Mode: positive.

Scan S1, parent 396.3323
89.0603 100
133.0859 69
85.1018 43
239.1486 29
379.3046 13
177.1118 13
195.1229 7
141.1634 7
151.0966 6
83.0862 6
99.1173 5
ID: Likely formula C20H42O6 ([M+NH4]+, ion C20H46NO6+). Likely class: Organooxygen compounds. tR 0.3 min.
Peaks:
  195.1229 C8H19O5+
  177.1118 C8H17O4+
  151.0966 C6H15O4+
  141.1634 C10H21+
  133.0859 C6H13O3+
  99.1173 C7H15+
  89.0603 C4H9O2+
  85.1018 C6H13+
  83.0862 C6H11+
Possible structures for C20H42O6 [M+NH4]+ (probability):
  52% 2-[2-[2-[2-(2-decoxyethoxy)ethoxy]ethoxy]ethoxy]ethanol, CCCCCCCCCCOCCOCCOCCOCCOCCO
  6% CCCCC(C)CCCCOCCOCCOCCOCCOCCO
  5% CCCCCCC(C)CCOCCOCCOCCOCCOCCO
  4% CC(C)CCCCCCCOCCOCCOCCOCCOCCO
  4% CCCCCC(C)CCCOCCOCCOCCOCCOCCO
  29% none of these

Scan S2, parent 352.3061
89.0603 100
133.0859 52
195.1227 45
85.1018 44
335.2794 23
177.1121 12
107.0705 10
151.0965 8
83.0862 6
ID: Likely formula C18H38O5 ([M+NH4]+, ion C18H42NO5+). Likely class: Organooxygen compounds. tR 0.3 min.
Peaks:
  335.2794 C18H39O5+ (NH3 lost)
  195.1227 C8H19O5+
  151.0965 C6H15O4+
  107.0705 C4H11O3+
  85.1018 C6H13+
  83.0862 C6H11+
Possible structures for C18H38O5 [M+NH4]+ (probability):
  20% 2-[2-[2-(2-decoxyethoxy)ethoxy]ethoxy]ethanol, CCCCCCCCCCOCCOCCOCCOCCO
  5% 2-[2-[2-[2-(8-methylnonoxy)ethoxy]ethoxy]ethoxy]ethanol, CC(C)CCCCCCCOCCOCCOCCOCCO
  75% none of these

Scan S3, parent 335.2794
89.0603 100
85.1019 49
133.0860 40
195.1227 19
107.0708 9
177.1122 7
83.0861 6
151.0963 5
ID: Ion formula C18H39O5+; adduct and structure open. Likely class: Organooxygen compounds. tR 0.3 min.
Peaks:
  195.1227 C8H19O5+
  151.0963 C6H15O4+
  107.0708 C4H11O3+
  85.1019 C6H13+
  83.0861 C6H11+

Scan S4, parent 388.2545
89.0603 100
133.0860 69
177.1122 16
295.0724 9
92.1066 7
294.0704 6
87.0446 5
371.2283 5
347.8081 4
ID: Octaethylene glycol, OCCOCCOCCOCCOCCOCCOCCOCCO; C16H34O9, [M+NH4]+. No standard was run. Likely class: Organooxygen compounds. tR 0.5 min.
Peaks:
  371.2283 C16H35O9+ (NH3 lost)
  177.1122 C8H17O4+
  133.0860 C6H13O3+
  89.0603 C4H9O2+
  87.0446 C4H7O2+
Possible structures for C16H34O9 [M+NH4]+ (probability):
  90% Octaethylene glycol, OCCOCCOCCOCCOCCOCCOCCOCCO
  10% none of these

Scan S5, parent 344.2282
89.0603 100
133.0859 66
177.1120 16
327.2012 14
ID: heptaethylene glycol, OCCOCCOCCOCCOCCOCCOCCO; C14H30O8, [M+NH4]+. No standard was run. Likely class: Organooxygen compounds. tR 0.5 min.
Peaks:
  177.1120 C8H17O4+
  133.0859 C6H13O3+
  89.0603 C4H9O2+
Possible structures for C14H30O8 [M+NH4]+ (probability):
  96% heptaethylene glycol, OCCOCCOCCOCCOCCOCCOCCO
  4% none of these

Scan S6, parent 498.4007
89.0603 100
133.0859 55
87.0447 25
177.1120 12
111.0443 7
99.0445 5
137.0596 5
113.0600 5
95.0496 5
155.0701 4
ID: Likely formula C25H52O8 ([M+NH4]+, ion C25H56NO8+). Likely class: Organooxygen compounds. tR 0.5 min.
Peaks:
  177.1120 C8H17O4+
  155.0701 C8H11O3+
  137.0596 C8H9O2+
  133.0859 C6H13O3+
  113.0600 C6H9O2+
  111.0443 C6H7O2+
  99.0445 C5H7O2+
  95.0496 C6H7O+
  89.0603 C4H9O2+
  87.0447 C4H7O2+
Possible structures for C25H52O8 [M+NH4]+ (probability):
  55% CCCCCCCCCCCOCCOCCOCCOCCOCCOCCOCCO
  45% none of these

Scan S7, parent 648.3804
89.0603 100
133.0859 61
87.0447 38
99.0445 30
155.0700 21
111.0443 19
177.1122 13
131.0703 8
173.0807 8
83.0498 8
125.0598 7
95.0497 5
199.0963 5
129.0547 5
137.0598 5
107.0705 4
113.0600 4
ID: Likely formula C28H54O15 ([M+NH4]+, ion C28H58NO15+). tR 0.5 min.
Peaks:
  199.0963 C10H15O4+
  177.1122 C8H17O4+
  173.0807 C8H13O4+
  155.0700 C8H11O3+
  137.0598 C8H9O2+
  133.0859 C6H13O3+
  131.0703 C6H11O3+
  129.0547 C6H9O3+
  125.0598 C7H9O2+
  113.0600 C6H9O2+
  111.0443 C6H7O2+
  107.0705 C4H11O3+
  99.0445 C5H7O2+
  95.0497 C6H7O+
  89.0603 C4H9O2+
  87.0447 C4H7O2+
  83.0498 C5H7O+
Possible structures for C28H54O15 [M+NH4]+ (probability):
  14% OCCOCCOCCOCCOCCOCCOC1COC2C(OCCOCCOCCOCCOCCO)COC12 (in silico)
  86% none of these

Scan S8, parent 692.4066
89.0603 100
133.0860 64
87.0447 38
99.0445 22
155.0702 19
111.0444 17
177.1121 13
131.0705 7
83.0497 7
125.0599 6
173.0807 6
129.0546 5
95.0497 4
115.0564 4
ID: Likely formula C30H58O16 ([M+NH4]+, ion C30H62NO16+). tR 0.5 min.
Peaks:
  177.1121 C8H17O4+
  173.0807 C8H13O4+
  155.0702 C8H11O3+
  133.0860 C6H13O3+
  131.0705 C6H11O3+
  129.0546 C6H9O3+
  125.0599 C7H9O2+
  111.0444 C6H7O2+
  99.0445 C5H7O2+
  95.0497 C6H7O+
  89.0603 C4H9O2+
  87.0447 C4H7O2+
  83.0497 C5H7O+

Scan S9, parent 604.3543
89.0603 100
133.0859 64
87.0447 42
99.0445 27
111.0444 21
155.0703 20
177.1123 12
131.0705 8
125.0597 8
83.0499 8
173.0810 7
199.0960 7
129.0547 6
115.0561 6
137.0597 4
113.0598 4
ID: Likely formula C26H50O14 ([M+NH4]+, ion C26H54NO14+). tR 0.5 min.
Peaks:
  177.1123 C8H17O4+
  173.0810 C8H13O4+
  155.0703 C8H11O3+
  137.0597 C8H9O2+
  133.0859 C6H13O3+
  131.0705 C6H11O3+
  129.0547 C6H9O3+
  125.0597 C7H9O2+
  113.0598 C6H9O2+
  111.0444 C6H7O2+
  99.0445 C5H7O2+
  89.0603 C4H9O2+
  87.0447 C4H7O2+
  83.0499 C5H7O+

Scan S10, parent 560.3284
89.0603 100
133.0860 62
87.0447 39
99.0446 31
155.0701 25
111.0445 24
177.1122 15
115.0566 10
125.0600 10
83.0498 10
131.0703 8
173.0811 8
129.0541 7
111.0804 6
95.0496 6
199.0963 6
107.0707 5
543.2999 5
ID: Likely formula C24H46O13 ([M+NH4]+, ion C24H50NO13+). tR 0.5 min.
Peaks:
  199.0963 C10H15O4+
  177.1122 C8H17O4+
  173.0811 C8H13O4+
  155.0701 C8H11O3+
  133.0860 C6H13O3+
  131.0703 C6H11O3+
  129.0541 C6H9O3+
  125.0600 C7H9O2+
  111.0804 C7H11O+
  111.0445 C6H7O2+
  107.0707 C4H11O3+
  99.0446 C5H7O2+
  95.0496 C6H7O+
  89.0603 C4H9O2+
  87.0447 C4H7O2+
  83.0498 C5H7O+

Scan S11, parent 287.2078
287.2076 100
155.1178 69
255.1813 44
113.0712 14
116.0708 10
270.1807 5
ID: Ion formula C13H27N4O3+; adduct and structure open. tR 0.5 min.
Peaks:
  287.2076 precursor
  155.1178 C8H15N2O+
  116.0708 C5H10NO2+
  113.0712 C5H9N2O+

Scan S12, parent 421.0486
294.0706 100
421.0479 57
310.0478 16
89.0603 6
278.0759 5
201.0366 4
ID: Unknown. tR 0.6 min.

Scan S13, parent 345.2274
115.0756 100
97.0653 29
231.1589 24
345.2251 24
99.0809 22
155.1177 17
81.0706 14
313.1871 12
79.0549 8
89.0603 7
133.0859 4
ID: Ion formula C18H33O6+; adduct and structure open. Another ion of the same compound would help confirm this. tR 0.6 min.
Peaks:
  345.2251 precursor
  133.0859 C6H13O3+
  115.0756 C6H11O2+
  99.0809 C6H11O+
  97.0653 C6H9O+
  89.0603 C4H9O2+
  81.0706 C6H9+
  79.0549 C6H7+

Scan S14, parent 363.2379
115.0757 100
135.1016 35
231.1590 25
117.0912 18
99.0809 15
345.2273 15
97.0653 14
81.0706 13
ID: Likely formula C18H34O7 ([M+H]+, ion C18H35O7+). Likely class: Fatty Acyls. tR 0.6 min.
Peaks:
  345.2273 C18H33O6+ (H2O lost)
  231.1590 C12H23O4+
  135.1016 C6H15O3+
  117.0912 C6H13O2+
  115.0757 C6H11O2+
  99.0809 C6H11O+
  97.0653 C6H9O+
  81.0706 C6H9+
Possible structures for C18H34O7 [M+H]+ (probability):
  41% CCC(CO)(COC(=O)CCCCCO)COC(=O)CCCCCO
  59% none of these

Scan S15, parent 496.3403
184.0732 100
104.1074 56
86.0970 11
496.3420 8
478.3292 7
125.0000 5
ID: Lipid: LPC 16:0 (C24H50NO7P, [M+H]+). tR 0.6 min.
Peaks:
  496.3420 precursor
  184.0732 C5H15NO4P+
  125.0000 C2H6O4P+
  104.1074 C5H14NO+
  86.0970 C5H12N+

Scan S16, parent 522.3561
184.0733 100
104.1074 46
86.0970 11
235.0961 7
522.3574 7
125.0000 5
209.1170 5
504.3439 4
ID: Lipid: LPC 18:1 (C26H52NO7P, [M+H]+). tR 0.6 min.
Peaks:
  522.3574 precursor
  184.0733 C5H15NO4P+
  125.0000 C2H6O4P+
  104.1074 C5H14NO+
  86.0970 C5H12N+

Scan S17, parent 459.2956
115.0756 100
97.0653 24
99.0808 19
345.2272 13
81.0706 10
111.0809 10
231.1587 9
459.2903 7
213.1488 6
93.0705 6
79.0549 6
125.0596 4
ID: Ion formula C24H43O8+; adduct and structure open. Another ion of the same compound would help confirm this. tR 0.7 min.
Peaks:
  213.1488 C12H21O3+
  125.0596 C7H9O2+
  115.0756 C6H11O2+
  111.0809 C7H11O+
  99.0808 C6H11O+
  97.0653 C6H9O+
  93.0705 C7H9+
  81.0706 C6H9+
  79.0549 C6H7+

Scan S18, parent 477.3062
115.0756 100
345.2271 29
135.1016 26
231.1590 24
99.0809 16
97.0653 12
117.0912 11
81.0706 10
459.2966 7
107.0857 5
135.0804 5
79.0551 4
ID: Likely formula C24H44O9 ([M+H]+, ion C24H45O9+). Likely class: Fatty Acyls. tR 0.7 min.
Peaks:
  459.2966 C24H43O8+ (H2O lost)
  231.1590 C12H23O4+
  135.1016 C6H15O3+
  135.0804 C9H11O+
  117.0912 C6H13O2+
  115.0756 C6H11O2+
  107.0857 C8H11+
  99.0809 C6H11O+
  97.0653 C6H9O+
  81.0706 C6H9+
  79.0551 C6H7+
Possible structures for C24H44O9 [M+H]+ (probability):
  44% 2,2-bis(6-hydroxyhexanoyloxymethyl)butyl 6-hydroxyhexanoate, CCC(COC(=O)CCCCCO)(COC(=O)CCCCCO)COC(=O)CCCCCO
  56% none of these

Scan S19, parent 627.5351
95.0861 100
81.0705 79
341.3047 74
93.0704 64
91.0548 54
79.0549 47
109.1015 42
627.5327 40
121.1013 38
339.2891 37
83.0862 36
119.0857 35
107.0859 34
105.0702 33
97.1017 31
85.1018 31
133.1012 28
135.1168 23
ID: Likely formula C41H72O5 ([M+H-H2O]+, ion C41H71O4+). Likely class: Glycerolipids. tR 0.7 min.
Peaks:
  627.5327 precursor
  135.1168 C10H15+
  133.1012 C10H13+
  121.1013 C9H13+
  119.0857 C9H11+
  109.1015 C8H13+
  107.0859 C8H11+
  105.0702 C8H9+
  97.1017 C7H13+
  95.0861 C7H11+
  93.0704 C7H9+
  91.0548 C7H7+
  85.1018 C6H13+
  83.0862 C6H11+
  81.0705 C6H9+
  79.0549 C6H7+

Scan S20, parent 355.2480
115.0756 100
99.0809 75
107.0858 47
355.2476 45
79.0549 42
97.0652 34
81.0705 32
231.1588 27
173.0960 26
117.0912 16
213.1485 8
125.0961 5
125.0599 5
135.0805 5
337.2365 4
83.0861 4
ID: Best ion formula, uncertain: C20H35O5+. tR 0.7 min.
Peaks:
  355.2476 precursor
  213.1485 C12H21O3+
  173.0960 C12H13O+
  135.0805 C9H11O+
  125.0961 C8H13O+
  125.0599 C7H9O2+
  117.0912 C6H13O2+
  115.0756 C6H11O2+
  107.0858 C8H11+
  99.0809 C6H11O+
  97.0652 C6H9O+
  83.0861 C6H11+
  81.0705 C6H9+
  79.0549 C6H7+

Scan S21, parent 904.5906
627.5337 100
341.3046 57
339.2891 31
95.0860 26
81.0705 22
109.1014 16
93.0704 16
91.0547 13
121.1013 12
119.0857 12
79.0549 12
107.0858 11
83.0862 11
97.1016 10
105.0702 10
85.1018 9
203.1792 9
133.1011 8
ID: Fragments are those of a phosphatidylinositol. Mass fits PI 38:4, C47H83O13P, as [M+NH4]+. tR 0.7 min.
Peaks:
  203.1792 C15H23+
  133.1011 C10H13+
  121.1013 C9H13+
  119.0857 C9H11+
  109.1014 C8H13+
  107.0858 C8H11+
  105.0702 C8H9+
  97.1016 C7H13+
  95.0860 C7H11+
  93.0704 C7H9+
  91.0547 C7H7+
  85.1018 C6H13+
  83.0862 C6H11+
  81.0705 C6H9+
  79.0549 C6H7+

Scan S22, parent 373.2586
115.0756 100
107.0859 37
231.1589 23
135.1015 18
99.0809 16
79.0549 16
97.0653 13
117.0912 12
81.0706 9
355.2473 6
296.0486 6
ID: Likely formula C20H36O6 ([M+H]+, ion C20H37O6+). Likely class: Fatty Acyls. tR 0.7 min.
Peaks:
  135.1015 C6H15O3+
  117.0912 C6H13O2+
  115.0756 C6H11O2+
  107.0859 C8H11+
  99.0809 C6H11O+
  97.0653 C6H9O+
  81.0706 C6H9+
  79.0549 C6H7+

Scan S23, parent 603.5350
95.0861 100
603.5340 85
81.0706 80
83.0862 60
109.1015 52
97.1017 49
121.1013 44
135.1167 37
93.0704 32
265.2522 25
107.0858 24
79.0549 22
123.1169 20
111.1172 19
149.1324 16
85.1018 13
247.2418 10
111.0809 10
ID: Likely formula C39H72O5 ([M+H-H2O]+, ion C39H71O4+). Likely class: Glycerolipids. tR 0.7 min.
Peaks:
  603.5340 precursor
  149.1324 C11H17+
  135.1167 C10H15+
  123.1169 C9H15+
  121.1013 C9H13+
  111.1172 C8H15+
  111.0809 C7H11O+
  109.1015 C8H13+
  107.0858 C8H11+
  97.1017 C7H13+
  95.0861 C7H11+
  93.0704 C7H9+
  85.1018 C6H13+
  83.0862 C6H11+
  81.0706 C6H9+
  79.0549 C6H7+

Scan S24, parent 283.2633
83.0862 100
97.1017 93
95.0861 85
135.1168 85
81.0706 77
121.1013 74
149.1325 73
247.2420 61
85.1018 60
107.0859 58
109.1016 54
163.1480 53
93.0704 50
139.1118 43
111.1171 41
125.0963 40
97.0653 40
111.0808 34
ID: Ion formula C18H35O2+; adduct and structure open. tR 0.7 min.
Peaks:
  247.2420 C18H31+ (2 H2O lost)
  149.1325 C11H17+
  139.1118 C9H15O+
  135.1168 C10H15+
  125.0963 C8H13O+
  121.1013 C9H13+
  111.1171 C8H15+
  111.0808 C7H11O+
  109.1016 C8H13+
  107.0859 C8H11+
  97.1017 C7H13+
  97.0653 C6H9O+
  95.0861 C7H11+
  93.0704 C7H9+
  85.1018 C6H13+
  83.0862 C6H11+
  81.0706 C6H9+

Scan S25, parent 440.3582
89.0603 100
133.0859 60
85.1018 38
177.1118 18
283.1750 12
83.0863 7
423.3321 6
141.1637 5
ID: Likely formula C22H46O7 ([M+NH4]+, ion C22H50NO7+). Likely class: Organooxygen compounds. tR 0.7 min.
Peaks:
  423.3321 C22H47O7+ (NH3 lost)
  177.1118 C8H17O4+
  141.1637 C10H21+
  133.0859 C6H13O3+
  89.0603 C4H9O2+
  85.1018 C6H13+
  83.0863 C6H11+
Possible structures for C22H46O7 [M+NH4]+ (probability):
  45% CCCCCCCCCCOCCOCCOCCOCCOCCOCCO
  6% CC(C)CCCCCCCOCCOCCOCCOCCOCCOCCO
  49% none of these

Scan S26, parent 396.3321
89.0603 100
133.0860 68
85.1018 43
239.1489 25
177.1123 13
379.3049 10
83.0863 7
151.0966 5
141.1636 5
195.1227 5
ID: Likely formula C20H42O6 ([M+NH4]+, ion C20H46NO6+). Likely class: Organooxygen compounds. tR 0.8 min.
Peaks:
  239.1489 C10H23O6+
  195.1227 C8H19O5+
  177.1123 C8H17O4+
  151.0966 C6H15O4+
  141.1636 C10H21+
  133.0860 C6H13O3+
  89.0603 C4H9O2+
  85.1018 C6H13+
  83.0863 C6H11+
Possible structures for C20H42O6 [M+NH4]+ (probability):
  52% 2-[2-[2-[2-(2-decoxyethoxy)ethoxy]ethoxy]ethoxy]ethanol, CCCCCCCCCCOCCOCCOCCOCCOCCO
  6% CCCCC(C)CCCCOCCOCCOCCOCCOCCO
  5% CCCCCCC(C)CCOCCOCCOCCOCCOCCO
  4% CC(C)CCCCCCCOCCOCCOCCOCCOCCO
  4% CCCCCC(C)CCCOCCOCCOCCOCCOCCO
  29% none of these

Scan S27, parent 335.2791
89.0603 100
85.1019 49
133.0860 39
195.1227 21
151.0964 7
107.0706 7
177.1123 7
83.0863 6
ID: Ion formula C18H39O5+; adduct and structure open. Likely class: Organooxygen compounds. tR 0.8 min.
Peaks:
  195.1227 C8H19O5+
  151.0964 C6H15O4+
  107.0706 C4H11O3+
  85.1019 C6H13+
  83.0863 C6H11+

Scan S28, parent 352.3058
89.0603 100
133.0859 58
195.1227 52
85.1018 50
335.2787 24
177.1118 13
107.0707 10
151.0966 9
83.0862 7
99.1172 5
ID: Likely formula C18H38O5 ([M+NH4]+, ion C18H42NO5+). Likely class: Organooxygen compounds. tR 0.8 min.
Peaks:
  195.1227 C8H19O5+
  151.0966 C6H15O4+
  107.0707 C4H11O3+
  99.1172 C7H15+
  85.1018 C6H13+
  83.0862 C6H11+
Possible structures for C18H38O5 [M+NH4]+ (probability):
  20% 2-[2-[2-(2-decoxyethoxy)ethoxy]ethoxy]ethanol, CCCCCCCCCCOCCOCCOCCOCCO
  5% 2-[2-[2-[2-(8-methylnonoxy)ethoxy]ethoxy]ethoxy]ethanol, CC(C)CCCCCCCOCCOCCOCCOCCO
  75% none of these

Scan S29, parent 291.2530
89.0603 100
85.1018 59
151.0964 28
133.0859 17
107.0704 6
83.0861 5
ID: Likely formula C16H34O4 ([M+H]+, ion C16H35O4+). Likely class: Organooxygen compounds. tR 0.8 min.
Peaks:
  151.0964 C6H15O4+
  107.0704 C4H11O3+
  85.1018 C6H13+
  83.0861 C6H11+
Possible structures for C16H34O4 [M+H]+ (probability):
  30% 2-[2-(2-decoxyethoxy)ethoxy]ethanol, CCCCCCCCCCOCCOCCOCCO
  16% 2-[2-[2-(8-methylnonoxy)ethoxy]ethoxy]ethanol, CC(C)CCCCCCCOCCOCCOCCO
  6% 2-[2-[2-(7-methylnonoxy)ethoxy]ethoxy]ethanol, CCC(C)CCCCCCOCCOCCOCCO
  6% 2-[2-[2-(3-methylnonoxy)ethoxy]ethoxy]ethanol, CCCCCCC(C)CCOCCOCCOCCO
  42% none of these

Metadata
Species: Homo sapiens
Acquired on: Exactive (Thermo Scientific)
Study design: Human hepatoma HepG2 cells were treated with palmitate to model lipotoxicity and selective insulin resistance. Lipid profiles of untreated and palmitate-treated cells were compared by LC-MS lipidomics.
Preparation in this study: Lipids extracted from cells, resuspended in chloroform/methanol 2:1; Ultimate 3000 UHPLC, Accucore C18 reverse phase column, Q Exactive Orbitrap, positive ESI, m/z 250-1800.
Strain: HepG2
Material: hepatoma cells
Extract: chloroform/methanol
Treatment: untreated control
Data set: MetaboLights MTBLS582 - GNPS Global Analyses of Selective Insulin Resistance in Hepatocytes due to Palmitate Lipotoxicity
Keywords: Homo sapiens
MassIVE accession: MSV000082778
